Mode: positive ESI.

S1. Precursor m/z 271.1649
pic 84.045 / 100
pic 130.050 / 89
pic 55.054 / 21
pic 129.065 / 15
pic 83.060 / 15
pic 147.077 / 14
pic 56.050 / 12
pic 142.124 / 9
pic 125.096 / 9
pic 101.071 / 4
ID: C13H22N2O4, seen as [M+H]+: FA 8:1 amide of glutamine. (N-acyl amide). Observed at 4.1 min.
Peaks:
55.054 C4H7+
56.050 C3H6N+
83.060 C4H7N2+
84.045 C4H6NO+
101.071 C4H9N2O+
125.096 C8H13O+
129.065 C5H9N2O2+
130.050 C5H8NO3+
142.124 C8H16NO+
147.077 C5H11N2O3+

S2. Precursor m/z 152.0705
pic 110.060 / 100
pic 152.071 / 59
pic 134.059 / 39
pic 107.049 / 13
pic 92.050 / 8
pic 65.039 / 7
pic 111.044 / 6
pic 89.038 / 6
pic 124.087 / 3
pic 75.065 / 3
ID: C8H9NO2, [M+H]+: Acetaminophen or an isomer (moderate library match). c1cc(NC(C)=O)ccc1O Alternative with the same formula: 2-Acetamidophenol (CC(=O)Nc1ccccc1O). Observed at 4.2 min.
Peaks:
65.039 C5H5+
92.050 C6H6N+
110.060 C6H8NO+
111.044 C6H7O2+
134.059 C8H8NO+
152.071 C8H10NO2+ (precursor)

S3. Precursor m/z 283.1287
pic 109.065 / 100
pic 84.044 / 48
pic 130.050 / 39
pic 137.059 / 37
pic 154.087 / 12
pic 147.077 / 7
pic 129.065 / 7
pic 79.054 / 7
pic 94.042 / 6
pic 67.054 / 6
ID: Not annotated. Observed at 4.5 min.

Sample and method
Organism or sample type: Homo sapiens
Mass spectrometer: Q Exactive
Smoking: ExSmoker
Method: pHILIC, Q Exactive, positive mode MS/MS
Clinical group: resistant hypertension patients
Extract: chloroform/methanol/water (1:3:1)
Material: urine
Title: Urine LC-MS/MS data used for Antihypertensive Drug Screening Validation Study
